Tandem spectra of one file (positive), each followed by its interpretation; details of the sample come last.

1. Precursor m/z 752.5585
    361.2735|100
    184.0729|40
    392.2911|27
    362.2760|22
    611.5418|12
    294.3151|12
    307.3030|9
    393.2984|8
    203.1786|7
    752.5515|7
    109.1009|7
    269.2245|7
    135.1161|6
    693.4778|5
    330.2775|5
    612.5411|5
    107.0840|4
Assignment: Main product ions: 611.5418 C41H71O3+, 393.2984 C24H41O4+, 361.2735 C23H37O3+, 294.3151 C20H40N+. Composition C43H79NO7P+; not identified further. Likely class: Glycerophospholipids. Estimated probability 1.00. Observed at 452 s.

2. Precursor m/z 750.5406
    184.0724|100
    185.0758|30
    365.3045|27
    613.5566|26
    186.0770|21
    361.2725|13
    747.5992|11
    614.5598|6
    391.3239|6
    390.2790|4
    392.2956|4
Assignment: Assigned ions: 613.5566 C41H73O3+, 392.2956 C27H38NO+, 390.2790 C27H36NO+, 365.3045 C23H41O3+, 361.2725 C23H37O3+. Composition C43H77NO7P+; not identified further. Likely class: Glycerophospholipids. Estimated probability 0.96. Observed at 602 s.

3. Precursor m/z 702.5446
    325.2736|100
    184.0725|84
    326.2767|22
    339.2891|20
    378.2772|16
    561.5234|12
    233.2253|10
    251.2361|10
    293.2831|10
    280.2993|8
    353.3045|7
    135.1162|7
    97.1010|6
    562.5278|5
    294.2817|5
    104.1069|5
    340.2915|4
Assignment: Assigned ions: 561.5234 C37H69O3+, 339.2891 C21H39O3+, 325.2736 C20H37O3+, 233.2253 C17H29+. Composition C39H77NO7P+; not identified further. Estimated probability 0.99. Observed at 557 s.

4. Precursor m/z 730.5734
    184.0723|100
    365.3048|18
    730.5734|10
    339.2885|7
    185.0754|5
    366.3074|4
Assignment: Fragments: 365.3048 C23H41O3+, 339.2885 C21H39O3+. Composition C41H81NO7P+; not identified further. Estimated probability 0.91. Observed at 562 s.

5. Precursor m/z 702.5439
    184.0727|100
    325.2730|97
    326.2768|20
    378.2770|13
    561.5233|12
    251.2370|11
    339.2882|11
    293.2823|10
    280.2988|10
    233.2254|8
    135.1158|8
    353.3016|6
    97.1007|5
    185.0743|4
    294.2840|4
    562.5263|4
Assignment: Peaks explained: 561.5233 C37H69O3+, 339.2882 C21H39O3+, 325.2730 C20H37O3+, 251.2370 C17H31O+. Composition C39H77NO7P+; not identified further. Likely class: Glycerophospholipids. Estimated probability 0.99. Observed at 506 s.

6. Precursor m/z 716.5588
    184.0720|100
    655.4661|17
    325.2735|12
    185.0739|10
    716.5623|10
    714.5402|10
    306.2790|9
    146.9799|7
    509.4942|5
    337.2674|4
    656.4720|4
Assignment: Composition C40H79NO7P+; not identified further. Estimated probability 0.90. Observed at 474 s.

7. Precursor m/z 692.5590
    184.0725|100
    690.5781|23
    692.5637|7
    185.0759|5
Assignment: Lipid: PC O-30:0 (C38H78NO7P, [M+H]+). Observed at 584 s.

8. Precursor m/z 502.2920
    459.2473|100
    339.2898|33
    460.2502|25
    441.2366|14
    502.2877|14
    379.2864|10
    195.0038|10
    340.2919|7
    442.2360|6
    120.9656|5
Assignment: Fragment formulas: 459.2473 C21H41NaO7P+, 441.2366 C21H39NaO6P+, 339.2898 C21H39O3+. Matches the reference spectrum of LPE 18:1: C23H46NO7P, ion [M+Na]+. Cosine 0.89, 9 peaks. Observed at 428 s.

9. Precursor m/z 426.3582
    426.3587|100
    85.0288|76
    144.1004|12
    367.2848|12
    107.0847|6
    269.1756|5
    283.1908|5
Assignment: Diagnostic: 85.0288 acylcarnitine marker. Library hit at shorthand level: CAR 18:1 | C25H47NO4 | [M+H]+. Class: acylcarnitine. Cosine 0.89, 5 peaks. Observed at 454 s.

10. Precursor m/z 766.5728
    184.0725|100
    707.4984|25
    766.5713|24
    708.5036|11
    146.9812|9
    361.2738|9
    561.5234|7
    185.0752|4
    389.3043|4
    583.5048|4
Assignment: Assigned ions: 707.4984 C41H72O7P+, 561.5234 C37H69O3+, 361.2738 C23H37O3+. Composition C44H81NO7P+; not identified further. Likely class: Glycerophospholipids. Estimated probability 1.00. Observed at 599 s.

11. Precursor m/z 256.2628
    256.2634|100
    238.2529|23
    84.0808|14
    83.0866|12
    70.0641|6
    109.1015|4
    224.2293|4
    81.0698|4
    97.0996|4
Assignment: Main product ions: 238.2529 C16H32N+, 109.1015 C8H13+, 84.0808 C5H10N+, 70.0641 C4H8N+. C16H34NO+; most likely C16H33NO as [M+H]+. No structure assigned. Estimated probability 0.95. Observed at 556 s.

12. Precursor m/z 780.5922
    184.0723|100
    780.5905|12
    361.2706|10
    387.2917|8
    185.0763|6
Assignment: The ion is best explained as C45H83NO7P+. Observed at 440 s.

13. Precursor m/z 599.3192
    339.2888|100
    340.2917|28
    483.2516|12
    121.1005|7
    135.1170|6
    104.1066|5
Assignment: Assigned ions: 483.2516 C25H40O7P+, 339.2888 C21H39O3+, 135.1170 C10H15+, 121.1005 C9H13+. C27H52O12P+; most likely C27H51O12P as [M+H]+. No structure assigned. Estimated probability 0.95. Observed at 411 s.

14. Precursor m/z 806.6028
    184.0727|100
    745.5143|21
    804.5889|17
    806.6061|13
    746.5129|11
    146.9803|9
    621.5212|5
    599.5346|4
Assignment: No annotation. Observed at 581 s.

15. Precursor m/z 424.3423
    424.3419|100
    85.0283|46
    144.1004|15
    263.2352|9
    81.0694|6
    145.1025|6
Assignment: Assigned ions: 263.2352 C18H31O+, 144.1004 C7H14NO2+, 85.0283 C4H5O2+. Composition C25H46NO4+; not identified further. Likely class: Fatty Acyls. Estimated probability 0.99. Observed at 430 s.

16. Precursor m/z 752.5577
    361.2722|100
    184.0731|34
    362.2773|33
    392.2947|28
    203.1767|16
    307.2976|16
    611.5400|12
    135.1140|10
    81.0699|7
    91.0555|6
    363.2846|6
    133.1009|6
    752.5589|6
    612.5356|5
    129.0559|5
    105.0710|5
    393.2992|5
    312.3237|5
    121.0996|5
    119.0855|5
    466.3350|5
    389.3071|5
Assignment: Fragment formulas: 611.5400 C41H71O3+, 392.2947 C27H38NO+, 361.2722 C23H37O3+, 307.2976 C21H39O+, 133.1009 C10H13+, 81.0699 C6H9+. Composition C43H79NO7P+; not identified further. Likely class: Glycerophospholipids. Estimated probability 1.00. Observed at 420 s.

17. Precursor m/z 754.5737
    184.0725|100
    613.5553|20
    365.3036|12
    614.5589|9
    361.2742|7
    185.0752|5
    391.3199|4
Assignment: Peaks explained: 613.5553 C41H73O3+, 391.3199 C25H43O3+, 365.3036 C23H41O3+, 361.2742 C23H37O3+. Composition C43H81NO7P+; not identified further. Likely class: Glycerophospholipids. Estimated probability 0.92. Observed at 593 s.

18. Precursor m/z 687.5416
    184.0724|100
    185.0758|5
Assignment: sphingomyelin; SM 33:2;O2; C38H75N2O6P; [M+H]+. Observed at 606 s.

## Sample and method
Source given for the study: food metagenome
MS platform: maXis
Study design: Untargeted LC-MS/MS foodomics survey of many different foods (plants, meats, fish, teas, nuts) extracted with ethanol. Each sample is a different food item, so the design is a catalogue of food types rather than an intervention.
Food type: Worm
Method: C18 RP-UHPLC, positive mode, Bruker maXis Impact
Material: small meal worm
Extract: ethanol
Setting: food
Study: GFOP - Food subset - Ion Identity Networking
Keywords: GFOP, Food, FoodOmics, untargeted metabolomics
